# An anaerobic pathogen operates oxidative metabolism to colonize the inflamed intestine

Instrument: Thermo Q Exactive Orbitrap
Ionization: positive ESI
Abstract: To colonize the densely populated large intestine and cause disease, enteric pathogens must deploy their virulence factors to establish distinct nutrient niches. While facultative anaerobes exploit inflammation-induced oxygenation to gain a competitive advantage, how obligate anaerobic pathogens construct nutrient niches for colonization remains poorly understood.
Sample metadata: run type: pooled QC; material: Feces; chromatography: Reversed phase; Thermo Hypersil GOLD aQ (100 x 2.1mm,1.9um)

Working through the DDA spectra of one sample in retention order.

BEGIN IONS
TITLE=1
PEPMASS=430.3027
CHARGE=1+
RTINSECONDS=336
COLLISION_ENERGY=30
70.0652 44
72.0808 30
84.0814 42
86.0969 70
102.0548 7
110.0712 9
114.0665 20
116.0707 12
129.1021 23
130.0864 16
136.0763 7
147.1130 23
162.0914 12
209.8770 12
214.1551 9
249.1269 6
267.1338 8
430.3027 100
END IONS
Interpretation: Ion C20H40N5O5+, likely [M+H]+ of C20H39N5O5; structure open. Likely class: Polypeptides.

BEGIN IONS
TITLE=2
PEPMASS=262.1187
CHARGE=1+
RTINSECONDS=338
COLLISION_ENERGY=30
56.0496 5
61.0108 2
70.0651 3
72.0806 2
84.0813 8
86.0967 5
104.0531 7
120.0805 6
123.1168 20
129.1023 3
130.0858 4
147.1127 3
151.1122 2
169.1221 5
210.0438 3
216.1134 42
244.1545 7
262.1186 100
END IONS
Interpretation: Tentative composition C13H16N3O3+.

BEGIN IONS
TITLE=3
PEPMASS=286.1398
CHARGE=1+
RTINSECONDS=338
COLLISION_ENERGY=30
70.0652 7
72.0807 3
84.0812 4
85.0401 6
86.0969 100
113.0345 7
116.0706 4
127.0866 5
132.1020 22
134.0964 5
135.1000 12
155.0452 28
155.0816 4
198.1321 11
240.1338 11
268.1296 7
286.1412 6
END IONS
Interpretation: Fragments: 240.1338 C11H18N3O3+, 155.0452 C6H7N2O3+, 132.1020 C6H14NO2+, 86.0969 C5H12N+. Ion C12H20N3O5+, likely [M+H]+ of C12H19N3O5; structure open. Likely class: Carboxylic acids and derivatives.
Ranked candidates for C12H19N3O5 [M+H]+: CC(C)CC(NC(=O)CCC1NC(=O)NC1=O)C(=O)O 26% | none of these 74%

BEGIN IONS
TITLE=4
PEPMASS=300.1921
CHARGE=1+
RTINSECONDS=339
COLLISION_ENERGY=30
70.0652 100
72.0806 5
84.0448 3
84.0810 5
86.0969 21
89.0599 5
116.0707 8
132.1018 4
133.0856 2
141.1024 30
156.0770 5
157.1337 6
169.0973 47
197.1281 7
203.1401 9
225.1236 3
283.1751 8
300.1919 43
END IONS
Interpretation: Ion C14H26N3O4+, likely [M+H]+ of C14H25N3O4; structure open. Likely class: Carboxylic acids and derivatives.
Ranked candidates for C14H25N3O4 [M+H]+: Ala-Ile-Pro, CCC(C)C(NC(=O)C(C)N)C(=O)N1CCCC1C(=O)O 20% | Ala-Leu-Pro, CC(C)CC(NC(=O)C(C)N)C(=O)N1CCCC1C(=O)O 7% | none of these 73%

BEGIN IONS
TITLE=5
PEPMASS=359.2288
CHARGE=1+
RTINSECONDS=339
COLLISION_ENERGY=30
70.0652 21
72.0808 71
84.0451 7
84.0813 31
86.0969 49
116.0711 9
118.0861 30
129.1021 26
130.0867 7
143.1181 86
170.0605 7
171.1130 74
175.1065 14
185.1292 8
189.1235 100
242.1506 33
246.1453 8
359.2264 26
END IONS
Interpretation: Ion C16H31N4O5+, likely [M+H]+ of C16H30N4O5; structure open.

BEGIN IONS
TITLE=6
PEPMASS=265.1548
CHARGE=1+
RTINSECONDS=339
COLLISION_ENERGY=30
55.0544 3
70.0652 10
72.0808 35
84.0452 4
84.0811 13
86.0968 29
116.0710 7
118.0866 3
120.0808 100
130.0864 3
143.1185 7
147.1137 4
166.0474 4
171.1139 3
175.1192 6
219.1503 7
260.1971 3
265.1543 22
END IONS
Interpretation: Assigned ions: 219.1503 C13H19N2O+, 120.0808 C8H10N+, 86.0968 C5H12N+, 84.0811 C5H10N+, 72.0808 C4H10N+, 70.0652 C4H8N+. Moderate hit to Phenylalanylvaline, CC(C)C(NC(=O)C(N)Cc1ccccc1)C(=O)O; C14H20N2O3 as [M+H]+. The formula is firmer than the structure. Compound class: Carboxylic acids and derivatives.

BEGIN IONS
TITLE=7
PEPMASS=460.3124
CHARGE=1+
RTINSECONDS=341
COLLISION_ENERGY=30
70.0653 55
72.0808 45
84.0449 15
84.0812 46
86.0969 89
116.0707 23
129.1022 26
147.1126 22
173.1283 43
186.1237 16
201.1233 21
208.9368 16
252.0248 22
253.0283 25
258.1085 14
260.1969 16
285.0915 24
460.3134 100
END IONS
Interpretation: Ion C21H42N5O6+, likely [M+H]+ of C21H41N5O6; structure open. Likely class: Polypeptides.

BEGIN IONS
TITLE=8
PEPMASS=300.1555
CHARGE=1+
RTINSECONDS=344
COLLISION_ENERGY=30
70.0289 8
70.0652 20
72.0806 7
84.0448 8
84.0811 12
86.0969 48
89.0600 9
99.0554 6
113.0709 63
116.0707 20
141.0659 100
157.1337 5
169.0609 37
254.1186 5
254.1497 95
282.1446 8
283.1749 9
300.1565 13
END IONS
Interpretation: Ion formula C13H22N3O5+; adduct and structure open.

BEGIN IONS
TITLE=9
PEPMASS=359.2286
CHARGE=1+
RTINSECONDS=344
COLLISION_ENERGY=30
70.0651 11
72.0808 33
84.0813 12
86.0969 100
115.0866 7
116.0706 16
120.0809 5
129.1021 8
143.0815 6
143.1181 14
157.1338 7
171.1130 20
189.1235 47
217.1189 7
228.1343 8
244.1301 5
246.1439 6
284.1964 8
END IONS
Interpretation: Fragments: 189.1235 C8H17N2O3+, 86.0969 C5H12N+, 72.0808 C4H10N+. Ion C16H31N4O5+, likely [M+H]+ of C16H30N4O5; structure open. Likely class: Polypeptides.

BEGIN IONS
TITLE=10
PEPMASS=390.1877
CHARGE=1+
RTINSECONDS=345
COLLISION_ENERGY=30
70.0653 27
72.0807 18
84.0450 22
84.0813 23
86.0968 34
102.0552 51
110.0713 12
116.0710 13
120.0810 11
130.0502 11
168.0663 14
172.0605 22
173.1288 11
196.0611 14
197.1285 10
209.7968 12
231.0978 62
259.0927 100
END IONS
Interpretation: Ion C16H28N3O8+, likely [M+H]+ of C16H27N3O8; structure open.

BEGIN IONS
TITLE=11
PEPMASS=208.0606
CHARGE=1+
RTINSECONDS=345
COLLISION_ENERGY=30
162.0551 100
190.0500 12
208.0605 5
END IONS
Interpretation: Ion C10H10NO4+, likely [M+H]+ of C10H9NO4; structure open.

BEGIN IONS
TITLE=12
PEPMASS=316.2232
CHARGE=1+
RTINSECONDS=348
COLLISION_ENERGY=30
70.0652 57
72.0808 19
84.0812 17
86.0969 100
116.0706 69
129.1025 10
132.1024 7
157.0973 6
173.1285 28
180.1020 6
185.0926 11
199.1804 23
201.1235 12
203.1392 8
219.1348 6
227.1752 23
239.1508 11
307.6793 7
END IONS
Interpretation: Peaks explained: 227.1752 C12H23N2O2+, 199.1804 C11H23N2O+, 173.1285 C8H17N2O2+, 116.0706 C5H10NO2+, 86.0969 C5H12N+, 70.0652 C4H8N+. Ion C15H30N3O4+, likely [M+H]+ of C15H29N3O4; structure open.
